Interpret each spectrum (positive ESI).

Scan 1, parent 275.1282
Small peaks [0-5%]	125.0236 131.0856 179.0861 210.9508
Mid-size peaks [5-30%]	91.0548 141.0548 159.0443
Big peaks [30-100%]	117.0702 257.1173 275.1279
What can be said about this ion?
C16H19O4+; most likely C16H18O4 as [M+H]+. No structure assigned. RT 17.6 min.
Chance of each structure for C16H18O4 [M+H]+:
- 6-(2-hydroxy-4-phenylbutyl)-4-methoxypyran-2-one, COc1cc(CC(O)CCc2ccccc2)oc(=O)c1 45%
- O=c1cc(O)oc(CC(O)CCCc2ccccc2)c1 (in silico) 3%
- none of these 52%
Annotated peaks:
- 91.0548 C7H7+
- 117.0702 C9H9+
- 125.0236 C6H5O3+
- 141.0548 C7H9O3+
- 159.0443 C10H7O2+
- 257.1173 C16H17O3+ (loss of H2O)
- 275.1279 precursor

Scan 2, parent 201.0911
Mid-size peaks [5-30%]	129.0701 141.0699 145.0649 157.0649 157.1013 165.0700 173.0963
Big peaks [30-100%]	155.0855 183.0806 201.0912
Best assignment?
The ion is C13H13O2+. RT 20.0 min.
Annotated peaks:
- 129.0701 C10H9+ (loss of C3H4O2)
- 141.0699 C11H9+ (loss of C2H4O2)
- 145.0649 C10H9O+ (loss of C3H4O)
- 155.0855 C12H11+ (loss of CH2O2)
- 157.0649 C11H9O+ (loss of C2H4O)
- 157.1013 C12H13+ (loss of CO2)
- 165.0700 C13H9+ (loss of 2 H2O)
- 173.0963 C12H13O+ (loss of CO)
- 183.0806 C13H11O+ (loss of H2O)
- 201.0912 precursor

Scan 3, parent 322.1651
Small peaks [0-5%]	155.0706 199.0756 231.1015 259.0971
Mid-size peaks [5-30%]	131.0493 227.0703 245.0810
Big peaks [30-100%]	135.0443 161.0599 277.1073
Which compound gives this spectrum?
The ion is C17H24NO5+. RT 19.5 min.
Annotated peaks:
- 131.0493 C9H7O+
- 135.0443 C8H7O2+
- 161.0599 C10H9O2+
- 227.0703 C14H11O3+ (loss of C3H13NO2)
- 245.0810 C14H13O4+ (loss of C3H11NO)
- 277.1073 C15H17O5+ (loss of C2H7N)

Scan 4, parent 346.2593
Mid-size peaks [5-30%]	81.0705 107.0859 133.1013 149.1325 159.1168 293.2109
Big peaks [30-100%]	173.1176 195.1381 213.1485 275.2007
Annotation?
C18H36NO5+; most likely C18H32O5 as [M+NH4]+. No structure assigned. RT 16.8 min.
Annotated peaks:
- 81.0705 C6H9+
- 107.0859 C8H11+
- 133.1013 C10H13+
- 149.1325 C11H17+
- 159.1168 C12H15+
- 173.1176 C9H17O3+
- 213.1485 C12H21O3+
- 275.2007 C18H27O2+ (loss of H9NO3)
- 293.2109 C18H29O3+ (loss of 2 H2O + NH3)

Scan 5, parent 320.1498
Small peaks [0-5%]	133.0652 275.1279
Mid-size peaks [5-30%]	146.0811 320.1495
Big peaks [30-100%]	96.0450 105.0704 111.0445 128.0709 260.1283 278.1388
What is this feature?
The ion is C17H22NO5+. RT 17.6 min.
Annotated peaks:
- 96.0450 C5H6NO+
- 105.0704 C8H9+
- 111.0445 C6H7O2+
- 128.0709 C6H10NO2+
- 133.0652 C9H9O+
- 146.0811 C6H12NO3+
- 260.1283 C15H18NO3+ (loss of C2H4O2)
- 275.1279 C16H19O4+ (loss of CH3NO)
- 278.1388 C15H20NO4+ (loss of C2H2O)
- 320.1495 precursor

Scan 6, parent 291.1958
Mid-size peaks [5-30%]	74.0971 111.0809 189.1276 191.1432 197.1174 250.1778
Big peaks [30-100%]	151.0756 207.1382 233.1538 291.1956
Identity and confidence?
The ion is C18H27O3+. RT 19.8 min.
Annotated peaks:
- 111.0809 C7H11O+
- 151.0756 C9H11O2+
- 189.1276 C13H17O+
- 191.1432 C13H19O+
- 197.1174 C11H17O3+ (loss of C7H10)
- 207.1382 C13H19O2+ (loss of C5H8O)
- 233.1538 C15H21O2+ (loss of C3H6O)
- 291.1956 precursor

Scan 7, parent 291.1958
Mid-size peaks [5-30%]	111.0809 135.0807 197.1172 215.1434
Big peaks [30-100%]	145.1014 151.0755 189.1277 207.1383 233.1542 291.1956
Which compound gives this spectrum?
The ion is C18H27O3+. RT 19.3 min.
Annotated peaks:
- 111.0809 C7H11O+
- 135.0807 C9H11O+
- 145.1014 C11H13+
- 151.0755 C9H11O2+
- 189.1277 C13H17O+
- 197.1172 C11H17O3+ (loss of C7H10)
- 207.1383 C13H19O2+ (loss of C5H8O)
- 215.1434 C15H19O+ (loss of C3H8O2)
- 233.1542 C15H21O2+ (loss of C3H6O)
- 291.1956 precursor

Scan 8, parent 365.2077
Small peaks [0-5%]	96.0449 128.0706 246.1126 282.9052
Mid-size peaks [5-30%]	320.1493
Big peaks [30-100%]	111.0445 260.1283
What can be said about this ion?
Level 4: C19H28N2O5 | [M+H]+. RT 17.3 min.
Annotated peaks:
- 111.0445 C6H7O2+
- 260.1283 C15H18NO3+
- 320.1493 C17H22NO5+ (loss of C2H7N)

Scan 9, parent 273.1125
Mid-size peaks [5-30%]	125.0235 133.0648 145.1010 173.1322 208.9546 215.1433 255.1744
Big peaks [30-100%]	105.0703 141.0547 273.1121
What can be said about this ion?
C16H17O4+; most likely C16H16O4 as [M+H]+. No structure assigned. RT 19.3 min.
Chance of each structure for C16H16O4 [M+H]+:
- COc1cc(CC(=O)CCc2ccccc2)oc(=O)c1 (in silico) 13%
- 2',6'-dihydroxy-4'-methoxydihydrochalcone, COc1cc(O)c(C(=O)CCc2ccccc2)c(O)c1 9%
- 3'-Methyl-2',4',6'-trihydroxydihydrochalcone, Cc1c(O)cc(O)c(C(=O)CCc2ccccc2)c1O 3%
- none of these 75%
Annotated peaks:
- 105.0703 C8H9+
- 125.0235 C6H5O3+
- 133.0648 C9H9O+
- 141.0547 C7H9O3+
- 145.1010 C11H13+
- 173.1322 C13H17+ (loss of C3O4)
- 273.1121 precursor

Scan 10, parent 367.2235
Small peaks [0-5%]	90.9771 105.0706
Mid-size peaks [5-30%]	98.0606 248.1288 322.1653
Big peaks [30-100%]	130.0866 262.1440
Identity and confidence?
Formula C19H30N2O5 ([M+H]+), rings plus double bonds: 6. No structure assigned. RT 16.5 min.
Annotated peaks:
- 98.0606 C5H8NO+
- 130.0866 C6H12NO2+
- 248.1288 C14H18NO3+
- 262.1440 C15H20NO3+
- 322.1653 C17H24NO5+ (loss of C2H7N)

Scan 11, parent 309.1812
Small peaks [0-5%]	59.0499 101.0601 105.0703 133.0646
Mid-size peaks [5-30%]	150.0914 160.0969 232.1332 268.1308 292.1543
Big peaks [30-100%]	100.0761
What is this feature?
Tentative composition C16H25N2O4+. RT 19.1 min.
Annotated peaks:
- 100.0761 C5H10NO+
- 101.0601 C5H9O2+
- 150.0914 C9H12NO+
- 160.0969 C7H14NO3+
- 232.1332 C14H18NO2+ (loss of C2H7NO2)
- 292.1543 C16H22NO4+ (loss of NH3)

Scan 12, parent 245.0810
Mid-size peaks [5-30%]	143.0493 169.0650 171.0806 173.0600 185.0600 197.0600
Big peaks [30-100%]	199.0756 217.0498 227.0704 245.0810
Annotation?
C14H13O4+; most likely C14H12O4 as [M+H]+. No structure assigned. RT 19.5 min.
Annotated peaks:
- 143.0493 C10H7O+
- 169.0650 C12H9O+ (loss of C2H4O3)
- 171.0806 C12H11O+ (loss of C2H2O3)
- 173.0600 C11H9O2+ (loss of C3H4O2)
- 185.0600 C12H9O2+ (loss of C2H4O2)
- 197.0600 C13H9O2+ (loss of CH4O2)
- 199.0756 C13H11O2+ (loss of CH2O2)
- 217.0498 C12H9O4+ (loss of C2H4)
- 227.0704 C14H11O3+ (loss of H2O)
- 245.0810 precursor

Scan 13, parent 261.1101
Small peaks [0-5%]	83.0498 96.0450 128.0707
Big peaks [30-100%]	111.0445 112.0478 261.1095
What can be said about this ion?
C13H18NaO4+; most likely C13H18O4 as [M+Na]+. No structure assigned. This ion alone may not settle the call. RT 17.2 min.
Annotated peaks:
- 111.0445 C6H7O2+
- 261.1095 precursor

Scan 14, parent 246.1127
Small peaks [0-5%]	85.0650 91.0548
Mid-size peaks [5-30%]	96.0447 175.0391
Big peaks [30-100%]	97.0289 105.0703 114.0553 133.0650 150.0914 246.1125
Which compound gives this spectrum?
The ion is C14H16NO3+. RT 17.2 min.
Annotated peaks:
- 96.0447 C5H6NO+
- 97.0289 C5H5O2+
- 105.0703 C8H9+
- 114.0553 C5H8NO2+
- 133.0650 C9H9O+
- 150.0914 C9H12NO+ (loss of C5H4O2)
- 175.0391 C10H7O3+ (loss of C4H9N)
- 246.1125 precursor

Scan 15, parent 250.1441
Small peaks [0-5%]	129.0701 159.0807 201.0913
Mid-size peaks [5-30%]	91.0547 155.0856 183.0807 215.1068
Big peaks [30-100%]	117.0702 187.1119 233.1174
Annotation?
The ion is C14H20NO3+. RT 20.0 min.
Annotated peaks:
- 91.0547 C7H7+
- 117.0702 C9H9+
- 155.0856 C12H11+ (loss of C2H9NO3)
- 183.0807 C13H11O+ (loss of CH9NO2)
- 187.1119 C13H15O+ (loss of CH5NO2)
- 215.1068 C14H15O2+ (loss of H2O + NH3)
- 233.1174 C14H17O3+ (loss of NH3)

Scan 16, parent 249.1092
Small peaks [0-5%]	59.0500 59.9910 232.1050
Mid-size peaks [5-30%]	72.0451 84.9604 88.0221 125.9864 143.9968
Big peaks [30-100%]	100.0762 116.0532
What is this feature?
C10H21N2OS2+; most likely C10H20N2OS2 as [M+H]+. No structure assigned. RT 20.2 min.
Chance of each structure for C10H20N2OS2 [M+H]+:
- CCN(CC)C(=O)SC(=S)N(CC)CC (in silico) 21%
- none of these 79%
Annotated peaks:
- 72.0451 C3H6NO+
- 88.0221 C3H6NS+
- 100.0762 C5H10NO+
- 116.0532 C5H10NS+

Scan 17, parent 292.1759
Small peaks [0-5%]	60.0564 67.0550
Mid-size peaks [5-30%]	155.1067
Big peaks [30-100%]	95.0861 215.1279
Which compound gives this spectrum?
C13H26NO6+; most likely C13H22O6 as [M+NH4]+. No structure assigned. RT 18.1 min.
Annotated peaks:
- 95.0861 C7H11+
- 155.1067 C9H15O2+
- 215.1279 C11H19O4+ (loss of C2H7NO2)

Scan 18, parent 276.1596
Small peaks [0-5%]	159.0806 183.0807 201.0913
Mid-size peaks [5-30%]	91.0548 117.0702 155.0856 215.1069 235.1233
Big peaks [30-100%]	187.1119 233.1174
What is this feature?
The ion is C16H22NO3+. RT 20.0 min.
Annotated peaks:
- 91.0548 C7H7+
- 117.0702 C9H9+
- 155.0856 C12H11+
- 183.0807 C13H11O+ (loss of C3H11NO2)
- 187.1119 C13H15O+ (loss of C3H7NO2)
- 215.1069 C14H15O2+ (loss of C2H7NO)
- 233.1174 C14H17O3+ (loss of C2H5N)

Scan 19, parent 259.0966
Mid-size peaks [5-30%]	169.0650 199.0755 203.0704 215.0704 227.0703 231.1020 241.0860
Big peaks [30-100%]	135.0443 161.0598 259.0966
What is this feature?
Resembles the [M+H-H2O]+ spectrum of Dihydrokavain (COC1=CC(=O)OC(CCc2ccccc2)C1, m/z 215.1067); the precursor differs by +CO2. Ion formula C15H15O4+. Likely change: a carboxyl group added. The formula is firmer than the structure. RT 19.5 min.
Annotated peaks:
- 135.0443 C8H7O2+
- 161.0598 C10H9O2+ (loss of C5H6O2)
- 199.0755 C13H11O2+ (loss of C2H4O2)
- 203.0704 C12H11O3+ (loss of C3H4O)
- 215.0704 C13H11O3+ (loss of C2H4O)
- 227.0703 C14H11O3+ (loss of CH4O)
- 231.1020 C14H15O3+ (loss of CO)
- 241.0860 C15H13O3+ (loss of H2O)
- 259.0966 precursor

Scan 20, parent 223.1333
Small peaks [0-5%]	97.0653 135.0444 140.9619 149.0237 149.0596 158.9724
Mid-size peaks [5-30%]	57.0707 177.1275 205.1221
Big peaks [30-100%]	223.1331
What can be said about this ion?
C13H19O3+; most likely C13H18O3 as [M+H]+. No structure assigned. RT 18.6 min.
Annotated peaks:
- 57.0707 C4H9+
- 97.0653 C6H9O+
- 135.0444 C8H7O2+ (loss of C5H12O)
- 149.0596 C9H9O2+ (loss of C4H10O)
- 177.1275 C12H17O+ (loss of CH2O2)
- 205.1221 C13H17O2+ (loss of H2O)
- 223.1331 precursor

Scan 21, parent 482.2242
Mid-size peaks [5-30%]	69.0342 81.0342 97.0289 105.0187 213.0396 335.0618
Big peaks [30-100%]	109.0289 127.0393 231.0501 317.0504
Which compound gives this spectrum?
C20H36NO12+; most likely C20H32O12 as [M+NH4]+. No structure assigned. RT 19.0 min.
Annotated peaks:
- 69.0342 C4H5O+
- 81.0342 C5H5O+
- 97.0289 C5H5O2+
- 105.0187 C3H5O4+
- 109.0289 C6H5O2+
- 127.0393 C6H7O3+
- 213.0396 C9H9O6+
- 231.0501 C9H11O7+

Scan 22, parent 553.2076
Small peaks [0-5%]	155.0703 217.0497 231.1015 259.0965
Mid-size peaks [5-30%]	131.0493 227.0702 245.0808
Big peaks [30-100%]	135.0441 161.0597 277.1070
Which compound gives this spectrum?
The ion is C30H33O10+. Likely class: Kavalactones. RT 19.4 min.
Annotated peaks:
- 131.0493 C9H7O+
- 135.0441 C8H7O2+
- 161.0597 C10H9O2+
- 227.0702 C14H11O3+
- 245.0808 C14H13O4+
- 259.0965 C15H15O4+
- 277.1070 C15H17O5+

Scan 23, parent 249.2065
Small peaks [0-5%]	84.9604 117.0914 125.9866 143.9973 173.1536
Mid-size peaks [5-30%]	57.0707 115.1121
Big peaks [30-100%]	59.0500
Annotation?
The ion is C13H29O4+. Likely class: Organooxygen compounds. RT 18.2 min.
Annotated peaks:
- 57.0707 C4H9+
- 59.0500 C3H7O+
- 115.1121 C7H15O+
- 117.0914 C6H13O2+

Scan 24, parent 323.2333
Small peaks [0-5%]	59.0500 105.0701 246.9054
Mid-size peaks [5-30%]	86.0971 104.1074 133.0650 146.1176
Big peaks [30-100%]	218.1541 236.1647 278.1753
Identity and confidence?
Formula C18H30N2O3 ([M+H]+), rings plus double bonds: 5. No structure assigned. RT 17.8 min.
Annotated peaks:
- 59.0500 C3H7O+
- 86.0971 C5H12N+
- 104.1074 C5H14NO+
- 133.0650 C9H9O+
- 146.1176 C7H16NO2+
- 218.1541 C14H20NO+
- 236.1647 C14H22NO2+ (loss of C4H9NO)
- 278.1753 C16H24NO3+ (loss of C2H7N)

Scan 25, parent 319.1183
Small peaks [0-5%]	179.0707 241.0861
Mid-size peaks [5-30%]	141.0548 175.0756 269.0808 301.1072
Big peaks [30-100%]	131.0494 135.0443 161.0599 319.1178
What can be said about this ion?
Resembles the [M+H]+ spectrum of 7,8-dihydromethysticin (COC1=CC(=O)OC(CCc2ccc3c(c2)OCO3)C1, m/z 277.1071); the precursor differs by +C2H2O. That gives C17H18O6 ([M+H]+). The scaffold is a hypothesis. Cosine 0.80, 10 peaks. RT 17.2 min.
Annotated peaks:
- 131.0494 C9H7O+
- 135.0443 C8H7O2+
- 161.0599 C10H9O2+
- 179.0707 C10H11O3+
- 241.0861 C15H13O3+ (loss of C2H6O3)
- 269.0808 C16H13O4+ (loss of CH6O2)
- 301.1072 C17H17O5+ (loss of H2O)
- 319.1178 precursor

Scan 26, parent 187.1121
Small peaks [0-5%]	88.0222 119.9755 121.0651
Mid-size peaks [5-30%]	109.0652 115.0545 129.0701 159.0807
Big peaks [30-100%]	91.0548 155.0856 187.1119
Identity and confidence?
The ion is C13H15O+. Possibly formed in the source. RT 20.0 min.
Annotated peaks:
- 91.0548 C7H7+ (loss of C6H8O)
- 109.0652 C7H9O+ (loss of C6H6)
- 115.0545 C9H7+ (loss of C4H8O)
- 121.0651 C8H9O+ (loss of C5H6)
- 129.0701 C10H9+ (loss of C3H6O)
- 155.0856 C12H11+ (loss of CH4O)
- 159.0807 C11H11O+ (loss of C2H4)
- 187.1119 precursor

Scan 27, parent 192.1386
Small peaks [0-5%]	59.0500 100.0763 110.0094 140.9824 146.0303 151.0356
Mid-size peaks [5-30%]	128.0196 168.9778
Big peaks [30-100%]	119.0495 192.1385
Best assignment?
The ion is C12H18NO+. RT 17.6 min.
Annotated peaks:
- 100.0763 C5H10NO+ (loss of C7H8)
- 119.0495 C8H7O+ (loss of C4H11N)
- 192.1385 precursor

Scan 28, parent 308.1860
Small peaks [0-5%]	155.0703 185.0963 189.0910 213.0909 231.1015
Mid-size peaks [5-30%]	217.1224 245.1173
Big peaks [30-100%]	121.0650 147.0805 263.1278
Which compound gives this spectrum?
The ion is C17H26NO4+. RT 19.8 min.
Annotated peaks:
- 121.0650 C8H9O+
- 147.0805 C10H11O+
- 217.1224 C14H17O2+ (loss of C3H9NO2)
- 245.1173 C15H17O3+ (loss of C2H9NO)
- 263.1278 C15H19O4+ (loss of C2H7N)

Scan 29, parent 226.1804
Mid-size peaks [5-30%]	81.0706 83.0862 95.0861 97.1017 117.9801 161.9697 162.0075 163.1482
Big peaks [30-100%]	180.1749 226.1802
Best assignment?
The ion is C13H24NO2+. RT 17.7 min.
Chance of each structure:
- 13-amino-13-oxotridecanoic acid, NC(=O)CCCCCCCCCCCC(=O)O as [M+H-H2O]+ (in silico) 9%
- azacyclotetradecane-2,14-dione, O=C1CCCCCCCCCCCC(=O)N1 as [M+H]+ 5%
- none of these 86%
Annotated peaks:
- 81.0706 C6H9+
- 83.0862 C6H11+
- 95.0861 C7H11+
- 97.1017 C7H13+
- 163.1482 C12H19+ (loss of CH5NO2)
- 180.1749 C12H22N+ (loss of CH2O2)
- 226.1802 precursor

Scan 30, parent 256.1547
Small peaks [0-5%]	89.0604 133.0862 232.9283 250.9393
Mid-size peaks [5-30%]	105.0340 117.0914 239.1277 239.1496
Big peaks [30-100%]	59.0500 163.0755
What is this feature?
C13H22NO4+; most likely C13H18O4 as [M+NH4]+. No structure assigned. RT 17.1 min.
Chance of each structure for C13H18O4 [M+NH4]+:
- 1-(2-hydroxypropoxy)propan-2-yl benzoate, CC(O)COCC(C)OC(=O)c1ccccc1 13%
- 1-(1-hydroxypropan-2-yloxy)propan-2-yl benzoate, CC(CO)OCC(C)OC(=O)c1ccccc1 10%
- 2-(2-hydroxypropoxy)propyl benzoate, CC(O)COC(C)COC(=O)c1ccccc1 4%
- 2-(1-hydroxypropan-2-yloxy)propyl benzoate, CC(CO)OC(C)COC(=O)c1ccccc1 3%
- none of these 70%
Annotated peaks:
- 59.0500 C3H7O+
- 89.0604 C4H9O2+
- 105.0340 C7H5O+
- 117.0914 C6H13O2+
- 133.0862 C6H13O3+
- 163.0755 C10H11O2+ (loss of C3H11NO2)
- 239.1277 C13H19O4+ (loss of NH3)

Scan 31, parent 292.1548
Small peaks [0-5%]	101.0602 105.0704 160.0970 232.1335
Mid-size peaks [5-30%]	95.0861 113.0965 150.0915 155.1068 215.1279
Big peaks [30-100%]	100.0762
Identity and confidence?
The ion is C16H22NO4+. RT 19.1 min.
Annotated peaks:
- 95.0861 C7H11+
- 100.0762 C5H10NO+
- 105.0704 C8H9+
- 113.0965 C7H13O+
- 150.0915 C9H12NO+
- 155.1068 C9H15O2+
- 215.1279 C11H19O4+ (loss of C5H3N)
- 232.1335 C14H18NO2+ (loss of C2H4O2)

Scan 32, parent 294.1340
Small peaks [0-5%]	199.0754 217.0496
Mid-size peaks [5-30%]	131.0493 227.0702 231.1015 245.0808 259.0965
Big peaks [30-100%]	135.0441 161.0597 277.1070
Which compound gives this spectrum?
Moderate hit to 7,8-dihydromethysticin, O1C(=O)C=C(OC)CC1CCc1ccc2c(c1)OCO2; C15H16O5 as [M+NH4]+. The formula is firmer than the structure. RT 19.4 min.
Annotated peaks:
- 131.0493 C9H7O+
- 135.0441 C8H7O2+
- 161.0597 C10H9O2+
- 199.0754 C13H11O2+ (loss of C2H9NO3)
- 217.0496 C12H9O4+ (loss of C3H11NO)
- 227.0702 C14H11O3+ (loss of CH9NO2)
- 231.1015 C14H15O3+ (loss of CH5NO2)
- 245.0808 C14H13O4+ (loss of CH7NO)
- 259.0965 C15H15O4+ (loss of H2O + NH3)
- 277.1070 C15H17O5+ (loss of NH3)

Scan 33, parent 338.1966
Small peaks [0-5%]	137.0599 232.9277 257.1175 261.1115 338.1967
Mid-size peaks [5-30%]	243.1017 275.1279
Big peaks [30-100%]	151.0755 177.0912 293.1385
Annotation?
The ion is C18H28NO5+. RT 17.4 min.
Annotated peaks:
- 151.0755 C9H11O2+
- 177.0912 C11H13O2+
- 243.1017 C15H15O3+ (loss of C3H13NO2)
- 275.1279 C16H19O4+ (loss of C2H9NO)
- 293.1385 C16H21O5+ (loss of C2H7N)
- 338.1967 precursor

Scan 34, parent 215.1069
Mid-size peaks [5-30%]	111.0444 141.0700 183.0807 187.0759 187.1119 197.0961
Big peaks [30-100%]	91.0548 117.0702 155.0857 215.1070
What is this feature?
The ion is C14H15O2+. Likely class: Kavalactones. RT 20.0 min.
Annotated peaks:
- 91.0548 C7H7+
- 111.0444 C6H7O2+
- 117.0702 C9H9+ (loss of C5H6O2)
- 141.0700 C11H9+ (loss of C3H6O2)
- 155.0857 C12H11+ (loss of C2H4O2)
- 183.0807 C13H11O+ (loss of CH4O)
- 187.0759 C12H11O2+ (loss of C2H4)
- 187.1119 C13H15O+ (loss of CO)
- 197.0961 C14H13O+ (loss of H2O)
- 215.1070 precursor

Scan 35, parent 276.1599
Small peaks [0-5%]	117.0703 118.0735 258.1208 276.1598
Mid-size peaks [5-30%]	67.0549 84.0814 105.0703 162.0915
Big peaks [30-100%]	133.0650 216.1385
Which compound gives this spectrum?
The ion is C16H22NO3+. RT 17.6 min.
Annotated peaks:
- 67.0549 C5H7+
- 84.0814 C5H10N+
- 105.0703 C8H9+
- 133.0650 C9H9O+
- 162.0915 C10H12NO+
- 216.1385 C14H18NO+ (loss of C2H4O2)
- 276.1598 precursor

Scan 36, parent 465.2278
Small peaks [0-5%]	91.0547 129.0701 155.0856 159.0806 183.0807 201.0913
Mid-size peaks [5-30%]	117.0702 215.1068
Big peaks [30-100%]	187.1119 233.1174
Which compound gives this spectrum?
The ion is C28H33O6+. RT 20.0 min.
Annotated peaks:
- 91.0547 C7H7+
- 117.0702 C9H9+
- 155.0856 C12H11+
- 187.1119 C13H15O+
- 215.1068 C14H15O2+
- 233.1174 C14H17O3+

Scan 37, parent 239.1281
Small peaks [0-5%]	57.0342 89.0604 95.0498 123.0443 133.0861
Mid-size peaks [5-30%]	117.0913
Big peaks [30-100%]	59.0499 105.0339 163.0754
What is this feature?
C13H19O4+; most likely C13H18O4 as [M+H]+. No structure assigned. RT 17.1 min.
Chance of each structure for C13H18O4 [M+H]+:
- 2-[2-(2-methoxyethoxy)ethoxy]-1-phenylethanone, COCCOCCOCC(=O)c1ccccc1 14%
- 1-(2-hydroxypropoxy)propan-2-yl benzoate, CC(O)COCC(C)OC(=O)c1ccccc1 9%
- none of these 77%
Annotated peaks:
- 59.0499 C3H7O+
- 105.0339 C7H5O+
- 117.0913 C6H13O2+
- 163.0754 C10H11O2+ (loss of C3H8O2)

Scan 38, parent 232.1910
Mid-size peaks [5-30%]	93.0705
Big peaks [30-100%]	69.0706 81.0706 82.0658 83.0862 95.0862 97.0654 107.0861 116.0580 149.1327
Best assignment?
The ion is C12H26NO3+. RT 17.9 min.
Annotated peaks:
- 69.0706 C5H9+
- 81.0706 C6H9+
- 82.0658 C5H8N+
- 83.0862 C6H11+
- 93.0705 C7H9+
- 95.0862 C7H11+
- 97.0654 C6H9O+
- 107.0861 C8H11+
- 149.1327 C11H17+ (loss of CH9NO3)

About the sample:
Species: Piper methysticum
Instrument: Q Exactive
Study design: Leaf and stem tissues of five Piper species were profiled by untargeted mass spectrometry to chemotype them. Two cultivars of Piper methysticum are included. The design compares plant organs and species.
Material: leaf
Strain: Issa
Data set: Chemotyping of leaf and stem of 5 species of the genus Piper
Keywords: piper
